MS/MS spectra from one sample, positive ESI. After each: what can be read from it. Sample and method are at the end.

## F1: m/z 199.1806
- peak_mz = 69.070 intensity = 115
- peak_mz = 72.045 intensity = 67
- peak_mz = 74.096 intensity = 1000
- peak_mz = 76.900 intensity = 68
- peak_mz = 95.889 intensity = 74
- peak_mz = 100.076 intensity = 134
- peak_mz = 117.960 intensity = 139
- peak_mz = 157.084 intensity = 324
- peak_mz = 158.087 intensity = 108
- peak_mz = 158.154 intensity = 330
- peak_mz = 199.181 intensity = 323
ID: Composition C11H23N2O+; not identified further. Observed at 736 s.
Peaks: 69.070 C5H9+; 72.045 C3H6NO+; 74.096 C4H12N+; 100.076 C5H10NO+ loss of C6H13N; 158.154 C9H20NO+ loss of C2H3N; 199.181 C11H23N2O+ (precursor)

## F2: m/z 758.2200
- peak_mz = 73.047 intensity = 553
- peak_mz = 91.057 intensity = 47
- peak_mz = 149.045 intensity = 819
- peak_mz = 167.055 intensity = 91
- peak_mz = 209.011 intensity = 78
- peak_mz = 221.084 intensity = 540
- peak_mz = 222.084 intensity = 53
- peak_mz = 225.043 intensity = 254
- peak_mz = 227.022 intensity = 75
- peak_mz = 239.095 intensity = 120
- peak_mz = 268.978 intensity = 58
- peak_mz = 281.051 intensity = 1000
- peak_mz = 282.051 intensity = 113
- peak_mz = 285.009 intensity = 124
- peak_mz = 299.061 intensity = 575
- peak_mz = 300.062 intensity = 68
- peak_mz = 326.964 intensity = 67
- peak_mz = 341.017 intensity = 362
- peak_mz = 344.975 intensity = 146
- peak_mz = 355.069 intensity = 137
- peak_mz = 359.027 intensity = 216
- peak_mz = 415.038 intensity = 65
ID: Unknown. Observed at 755 s.

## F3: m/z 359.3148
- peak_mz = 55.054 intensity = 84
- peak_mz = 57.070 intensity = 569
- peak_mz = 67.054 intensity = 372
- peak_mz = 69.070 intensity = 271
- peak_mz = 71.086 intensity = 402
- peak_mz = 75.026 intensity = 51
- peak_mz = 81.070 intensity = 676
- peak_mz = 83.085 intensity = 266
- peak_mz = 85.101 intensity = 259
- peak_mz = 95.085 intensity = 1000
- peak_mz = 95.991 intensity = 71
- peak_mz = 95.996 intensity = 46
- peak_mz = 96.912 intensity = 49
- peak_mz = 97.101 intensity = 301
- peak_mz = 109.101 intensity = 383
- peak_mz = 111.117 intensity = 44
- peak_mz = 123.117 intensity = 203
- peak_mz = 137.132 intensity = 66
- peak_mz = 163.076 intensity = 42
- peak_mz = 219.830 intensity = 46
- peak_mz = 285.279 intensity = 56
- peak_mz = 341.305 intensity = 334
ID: MG 18:0, C21H42O4, [M+H]+ (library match). Branching and the place of the chain on the backbone are not determined. Belongs to monoacylglycerol. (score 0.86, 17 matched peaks). Observed at 767 s.
Peaks: 55.054 C4H7+; 57.070 C4H9+; 67.054 C5H7+; 69.070 C5H9+; 71.086 C5H11+; 81.070 C6H9+; 83.085 C6H11+; 85.101 C6H13+; 95.085 C7H11+; 97.101 C7H13+; 109.101 C8H13+; 111.117 C8H15+; 123.117 C9H15+; 137.132 C10H17+; 285.279 C18H37O2+ loss of C3H6O2; 341.305 C21H41O3+ loss of H2O

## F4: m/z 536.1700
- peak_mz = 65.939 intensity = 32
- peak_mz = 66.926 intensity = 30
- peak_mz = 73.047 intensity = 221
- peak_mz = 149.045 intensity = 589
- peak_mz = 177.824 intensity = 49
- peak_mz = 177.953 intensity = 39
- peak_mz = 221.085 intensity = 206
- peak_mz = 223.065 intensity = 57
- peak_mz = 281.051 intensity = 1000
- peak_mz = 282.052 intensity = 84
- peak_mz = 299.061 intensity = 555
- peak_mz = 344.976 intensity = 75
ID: No confident match or formula. Observed at 775 s.

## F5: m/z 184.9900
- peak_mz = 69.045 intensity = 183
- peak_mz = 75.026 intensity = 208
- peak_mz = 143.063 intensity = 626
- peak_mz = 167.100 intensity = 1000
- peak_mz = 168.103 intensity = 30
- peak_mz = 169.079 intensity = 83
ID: Unknown. Observed at 784 s.

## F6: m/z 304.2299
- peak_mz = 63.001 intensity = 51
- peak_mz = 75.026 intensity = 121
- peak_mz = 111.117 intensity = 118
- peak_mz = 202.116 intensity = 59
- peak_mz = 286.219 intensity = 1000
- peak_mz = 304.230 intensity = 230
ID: Formula only (level 4): ion C16H34NO2S+; adduct uncertain. Observed at 812 s.
Peaks: 75.026 C3H7S+; 111.117 C8H15+; 286.219 C16H32NOS+ loss of H2O; 304.230 C16H34NO2S+ (precursor)

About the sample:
Listed for the study as a whole: Bacteria, Fungi
Mass spectrometer: Q Exactive Plus
Study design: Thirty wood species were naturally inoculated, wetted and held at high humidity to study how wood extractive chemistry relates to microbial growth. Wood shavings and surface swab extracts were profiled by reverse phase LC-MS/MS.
Material: wood shavings extract
Method: reverse phase LC-MS/MS, Q Exactive Plus
Data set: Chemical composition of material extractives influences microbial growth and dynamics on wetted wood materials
Tags: metabolomics, built environment, wood
